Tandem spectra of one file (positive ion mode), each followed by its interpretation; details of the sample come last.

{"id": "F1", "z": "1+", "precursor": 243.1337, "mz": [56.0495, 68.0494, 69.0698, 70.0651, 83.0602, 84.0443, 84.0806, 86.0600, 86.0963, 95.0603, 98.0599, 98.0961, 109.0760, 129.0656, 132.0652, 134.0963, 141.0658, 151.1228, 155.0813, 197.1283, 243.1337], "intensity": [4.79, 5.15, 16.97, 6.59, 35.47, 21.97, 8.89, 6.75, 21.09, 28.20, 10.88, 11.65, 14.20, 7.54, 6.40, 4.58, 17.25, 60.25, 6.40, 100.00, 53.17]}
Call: Ion C11H19N2O4+, likely [M+H]+ of C11H18N2O4; structure open. Class: Carboxylic acids and derivatives. Estimated probability 0.98. Eluted at 8.1 min. CE 50.

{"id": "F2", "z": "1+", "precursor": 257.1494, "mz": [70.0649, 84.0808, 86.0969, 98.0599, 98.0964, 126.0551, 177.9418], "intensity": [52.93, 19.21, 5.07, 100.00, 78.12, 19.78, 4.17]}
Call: Composition C12H21N2O4+; not identified further. Class: Carboxylic acids and derivatives. Estimated probability 0.90. Eluted at 8.2 min. CE 50.
Possible structures for C12H20N2O4 [M+H]+ (probability): CCC(C)C(NC(=O)C1CCCN1C=O)C(=O)O (in silico) 6%; CC(C)CC(NC(=O)C1CCCN1C=O)C(=O)O (in silico) 4%; other 90%

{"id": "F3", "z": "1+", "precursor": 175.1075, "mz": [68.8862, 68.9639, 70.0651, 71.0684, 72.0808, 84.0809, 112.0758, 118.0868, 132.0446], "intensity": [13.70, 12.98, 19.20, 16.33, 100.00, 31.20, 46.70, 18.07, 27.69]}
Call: Ion C7H15N2O3+, likely [M+H]+ of C7H14N2O3; structure open. Class: Carboxylic acids and derivatives. Estimated probability 0.95. Eluted at 8.2 min. CE 50.
Possible structures for C7H14N2O3 [M+H]+ (probability): Gly-Val, CC(C)C(NC(=O)CN)C(=O)O 26%; other 74%

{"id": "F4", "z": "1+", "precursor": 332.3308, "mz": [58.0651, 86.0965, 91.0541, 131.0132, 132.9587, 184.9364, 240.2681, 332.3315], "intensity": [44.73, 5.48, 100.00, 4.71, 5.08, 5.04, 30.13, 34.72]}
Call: Composition C23H42N+; not identified further. Class: Benzene and substituted derivatives. Estimated probability 1.00. Eluted at 8.2 min. CE 50.

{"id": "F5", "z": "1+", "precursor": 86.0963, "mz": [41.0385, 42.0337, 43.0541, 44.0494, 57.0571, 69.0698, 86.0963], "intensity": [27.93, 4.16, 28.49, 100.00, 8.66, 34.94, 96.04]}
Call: Composition C5H12N+; not identified further. May be an in-source fragment. Estimated probability 1.00. Eluted at 8.2 min. CE 50.

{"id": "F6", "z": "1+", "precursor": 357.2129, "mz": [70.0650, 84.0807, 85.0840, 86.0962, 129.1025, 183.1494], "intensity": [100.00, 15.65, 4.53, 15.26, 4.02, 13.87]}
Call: Ion C16H29N4O5+, likely [M+H]+ of C16H28N4O5; structure open. Estimated probability 0.99. Eluted at 8.2 min. CE 50.

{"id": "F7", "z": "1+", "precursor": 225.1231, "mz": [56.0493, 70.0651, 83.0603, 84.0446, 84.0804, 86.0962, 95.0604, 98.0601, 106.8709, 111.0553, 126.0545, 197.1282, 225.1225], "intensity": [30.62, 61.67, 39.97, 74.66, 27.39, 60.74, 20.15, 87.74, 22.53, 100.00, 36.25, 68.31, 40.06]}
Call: Composition C11H17N2O3+; not identified further. Estimated probability 1.00. Eluted at 8.2 min. CE 50.

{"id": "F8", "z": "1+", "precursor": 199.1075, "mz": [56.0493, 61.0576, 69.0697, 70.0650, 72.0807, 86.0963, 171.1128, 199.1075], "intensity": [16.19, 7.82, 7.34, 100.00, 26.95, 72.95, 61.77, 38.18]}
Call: Ion C9H15N2O3+, likely [M+H]+ of C9H14N2O3; structure open. Class: Carboxylic acids and derivatives. Estimated probability 0.72. Eluted at 8.2 min. CE 50.

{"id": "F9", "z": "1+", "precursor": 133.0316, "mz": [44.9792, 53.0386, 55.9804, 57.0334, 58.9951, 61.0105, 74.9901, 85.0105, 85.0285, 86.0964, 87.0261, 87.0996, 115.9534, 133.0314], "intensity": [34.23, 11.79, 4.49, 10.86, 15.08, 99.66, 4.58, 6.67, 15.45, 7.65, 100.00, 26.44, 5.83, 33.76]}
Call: Composition C5H9O2S+; not identified further. Estimated probability 1.00. Eluted at 8.2 min. CE 50.

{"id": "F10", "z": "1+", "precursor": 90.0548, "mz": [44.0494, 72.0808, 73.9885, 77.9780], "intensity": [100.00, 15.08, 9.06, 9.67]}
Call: Composition C3H8NO2+; not identified further. Estimated probability 0.99. Eluted at 8.2 min. CE 50.

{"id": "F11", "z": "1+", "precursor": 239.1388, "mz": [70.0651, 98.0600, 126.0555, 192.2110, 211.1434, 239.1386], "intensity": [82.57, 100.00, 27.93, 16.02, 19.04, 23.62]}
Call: Composition C12H19N2O3+; not identified further. Estimated probability 0.99. Eluted at 8.2 min. CE 50.
Possible structures for C12H18N2O3 [M+H]+ (probability): O=C1CCCN1CC(=O)N1CC(O)(C2CC2)C1 13%; other 87%

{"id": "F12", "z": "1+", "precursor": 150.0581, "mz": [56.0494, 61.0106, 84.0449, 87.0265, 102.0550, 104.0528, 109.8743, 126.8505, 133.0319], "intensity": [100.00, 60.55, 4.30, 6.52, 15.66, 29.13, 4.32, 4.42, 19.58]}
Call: Methionine, C5H11NO2S, [M+H]+, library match (level 2). SMILES C(N)(CCSC)C(=O)O. Class: Carboxylic acids and derivatives. Eluted at 8.2 min. CE 50.

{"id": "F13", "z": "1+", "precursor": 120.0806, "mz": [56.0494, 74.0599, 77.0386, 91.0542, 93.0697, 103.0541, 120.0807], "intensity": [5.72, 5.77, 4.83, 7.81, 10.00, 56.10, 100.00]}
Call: Composition C8H10N+; not identified further. May be an in-source fragment. Estimated probability 1.00. Eluted at 8.2 min. CE 50.

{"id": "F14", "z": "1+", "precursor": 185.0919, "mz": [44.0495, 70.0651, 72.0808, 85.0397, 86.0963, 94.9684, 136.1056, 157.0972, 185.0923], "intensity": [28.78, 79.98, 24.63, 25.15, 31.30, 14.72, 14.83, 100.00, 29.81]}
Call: Ion C8H13N2O3+, likely [M+H]+ of C8H12N2O3; structure open. Estimated probability 0.75. Eluted at 8.2 min. CE 50.

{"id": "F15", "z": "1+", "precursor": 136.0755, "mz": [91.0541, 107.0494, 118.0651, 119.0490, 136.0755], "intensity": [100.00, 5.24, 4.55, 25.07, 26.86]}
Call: Composition C8H10NO+; not identified further. May be an in-source fragment. Estimated probability 1.00. Eluted at 8.2 min. CE 50.

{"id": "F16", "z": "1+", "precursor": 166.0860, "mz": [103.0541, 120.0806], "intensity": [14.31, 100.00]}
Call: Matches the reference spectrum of Phenylalanine. Formula C9H11NO2, ion [M+H]+, structure NC(Cc1ccccc1)C(=O)O. Eluted at 8.2 min. CE 50.

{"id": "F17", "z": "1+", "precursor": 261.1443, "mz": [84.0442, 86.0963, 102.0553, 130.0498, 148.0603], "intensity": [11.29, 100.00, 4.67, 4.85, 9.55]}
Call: C11H20N2O5, seen as [M+H]+. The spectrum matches Leu-Glu, CC(C)CC(N)C(=O)NC(CCC(=O)O)C(=O)O (MSI level 2). The spectrum does not separate it from Isoleucylglutamate (CCC(C)C(N)C(=O)NC(CCC(=O)O)C(=O)O). Eluted at 8.2 min. CE 50.

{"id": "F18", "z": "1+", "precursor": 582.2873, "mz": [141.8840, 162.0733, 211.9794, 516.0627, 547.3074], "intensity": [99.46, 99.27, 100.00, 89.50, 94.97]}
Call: No confident match or formula. Eluted at 8.2 min. CE 50.

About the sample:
Species: Escherichia coli
MS platform: Thermo Orbitrap Exploris 240
Material: culture supernatant
Time: 2 h
Strain: clinical isolate
Treatment: untreated growth control
Sample: sample source: E coli bacteria medium supernatant; timepoint: 2h
Study: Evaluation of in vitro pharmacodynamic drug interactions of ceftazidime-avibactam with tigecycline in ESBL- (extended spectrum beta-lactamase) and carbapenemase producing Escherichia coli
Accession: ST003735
